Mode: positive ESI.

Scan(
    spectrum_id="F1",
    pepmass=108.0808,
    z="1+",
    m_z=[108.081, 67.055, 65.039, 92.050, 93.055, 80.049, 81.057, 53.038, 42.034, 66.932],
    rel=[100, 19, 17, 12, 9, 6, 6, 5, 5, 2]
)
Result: Level 3: C7H9N | [M+H]+ | 2,6-Dimethylpyridine or isomer | Cc1cccc(C)n1.
Peak formulas, by exact mass: 65.039 = C5H5+; 67.055 = C5H7+; 80.049 = C5H6N+; 92.050 = C6H6N+; 108.081 = C7H10N+ precursor

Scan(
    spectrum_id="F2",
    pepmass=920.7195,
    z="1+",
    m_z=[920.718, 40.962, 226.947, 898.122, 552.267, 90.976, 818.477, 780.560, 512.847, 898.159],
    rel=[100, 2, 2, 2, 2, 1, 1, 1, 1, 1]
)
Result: Unknown.

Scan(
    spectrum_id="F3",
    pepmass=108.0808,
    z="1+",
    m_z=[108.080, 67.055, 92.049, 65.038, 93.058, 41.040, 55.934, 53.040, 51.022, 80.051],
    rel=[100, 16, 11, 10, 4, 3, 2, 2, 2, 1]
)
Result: C7H9N, seen as [M+H]+. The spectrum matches 2,6-Dimethylpyridine, Cc1cccc(C)n1 (MSI level 2).
Peak formulas, by exact mass: 65.038 = C5H5+; 67.055 = C5H7+; 92.049 = C6H6N+; 108.080 = C7H10N+ precursor

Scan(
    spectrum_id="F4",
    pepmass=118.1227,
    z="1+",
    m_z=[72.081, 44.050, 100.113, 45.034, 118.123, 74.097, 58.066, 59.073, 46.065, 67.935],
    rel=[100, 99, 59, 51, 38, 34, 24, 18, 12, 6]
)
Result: Putatively N,N-Diethylethanolamine (C6H15NO, [M+H]+): CCN(CC)CCO.
Peak formulas, by exact mass: 44.050 = C2H6N+; 45.034 = C2H5O+; 46.065 = C2H8N+; 58.066 = C3H8N+; 72.081 = C4H10N+; 74.097 = C4H12N+; 100.113 = C6H14N+; 118.123 = C6H16NO+ precursor

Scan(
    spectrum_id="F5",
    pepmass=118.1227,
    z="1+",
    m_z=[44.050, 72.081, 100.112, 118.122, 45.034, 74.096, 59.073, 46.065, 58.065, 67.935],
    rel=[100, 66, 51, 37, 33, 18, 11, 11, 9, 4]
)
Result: [M+H]+, C6H15NO, C(C)N(CC)CCO, N,N-Diethylethanolamine [level 2].
Peak formulas, by exact mass: 44.050 = C2H6N+; 45.034 = C2H5O+; 46.065 = C2H8N+; 58.065 = C3H8N+; 72.081 = C4H10N+; 74.096 = C4H12N+; 100.112 = C6H14N+; 118.122 = C6H16NO+ precursor

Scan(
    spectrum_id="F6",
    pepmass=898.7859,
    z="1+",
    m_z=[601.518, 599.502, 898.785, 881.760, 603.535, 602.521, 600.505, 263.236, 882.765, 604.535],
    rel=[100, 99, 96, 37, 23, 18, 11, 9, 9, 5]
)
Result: triacylglycerol; TG 54:5; C57H100O6; [M+NH4]+. Only the total of carbons and double bonds is known.
Peak formulas, by exact mass: 263.236 = C18H31O+; 599.502 = C39H67O4+; 601.518 = C39H69O4+; 603.535 = C39H71O4+; 881.760 = C57H101O6+; 898.785 = C57H104NO6+ precursor

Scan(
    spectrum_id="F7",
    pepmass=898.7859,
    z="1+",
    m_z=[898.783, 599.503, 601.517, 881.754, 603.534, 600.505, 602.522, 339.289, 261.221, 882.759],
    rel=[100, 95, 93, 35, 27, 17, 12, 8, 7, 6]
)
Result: Level 3: TG 54:5 | C57H100O6 | [M+NH4]+.
Peak formulas, by exact mass: 261.221 = C18H29O+; 339.289 = C21H39O3+; 599.503 = C39H67O4+; 601.517 = C39H69O4+; 603.534 = C39H71O4+; 881.754 = C57H101O6+; 898.783 = C57H104NO6+ precursor

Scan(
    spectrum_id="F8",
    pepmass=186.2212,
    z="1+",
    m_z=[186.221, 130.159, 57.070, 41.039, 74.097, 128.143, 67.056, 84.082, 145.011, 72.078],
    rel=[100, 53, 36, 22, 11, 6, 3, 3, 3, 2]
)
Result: The ion is C12H28N+. Likely class: Organonitrogen compounds. (p = 1.00).
Peak formulas, by exact mass: 41.039 = C3H5+; 57.070 = C4H9+; 74.097 = C4H12N+; 128.143 = C8H18N+; 130.159 = C8H20N+; 186.221 = C12H28N+ precursor

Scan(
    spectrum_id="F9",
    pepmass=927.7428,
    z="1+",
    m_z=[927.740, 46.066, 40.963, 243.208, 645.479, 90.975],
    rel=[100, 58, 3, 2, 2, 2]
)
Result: Unassigned.

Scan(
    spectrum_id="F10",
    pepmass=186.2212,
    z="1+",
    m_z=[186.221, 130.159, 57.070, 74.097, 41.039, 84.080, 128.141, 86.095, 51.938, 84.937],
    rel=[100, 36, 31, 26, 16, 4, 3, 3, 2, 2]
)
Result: The ion is C12H28N+. (p = 1.00).
Peak formulas, by exact mass: 41.039 = C3H5+; 57.070 = C4H9+; 74.097 = C4H12N+; 130.159 = C8H20N+; 186.221 = C12H28N+ precursor

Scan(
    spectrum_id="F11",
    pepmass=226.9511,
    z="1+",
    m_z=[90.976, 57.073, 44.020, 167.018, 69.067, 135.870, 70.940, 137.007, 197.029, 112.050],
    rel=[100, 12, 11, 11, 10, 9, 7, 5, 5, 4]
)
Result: Unassigned.

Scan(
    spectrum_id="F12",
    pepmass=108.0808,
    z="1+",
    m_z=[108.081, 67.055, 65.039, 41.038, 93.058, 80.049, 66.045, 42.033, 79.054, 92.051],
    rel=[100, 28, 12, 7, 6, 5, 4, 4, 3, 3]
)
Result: 2,6-Dimethylpyridine, C7H9N, [M+H]+, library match (level 2). SMILES Cc1cccc(C)n1.
Peak formulas, by exact mass: 41.038 = C3H5+; 42.033 = C2H4N+; 65.039 = C5H5+; 67.055 = C5H7+; 79.054 = C6H7+; 80.049 = C5H6N+; 108.081 = C7H10N+ precursor

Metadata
Organism: Homo sapiens
Acquired on: 6545 Q-TOF LC/MS
Study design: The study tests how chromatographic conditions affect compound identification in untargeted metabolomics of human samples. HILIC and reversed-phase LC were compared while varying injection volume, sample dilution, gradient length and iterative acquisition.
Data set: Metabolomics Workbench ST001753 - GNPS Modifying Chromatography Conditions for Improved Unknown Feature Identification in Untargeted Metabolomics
Keywords: GNPS
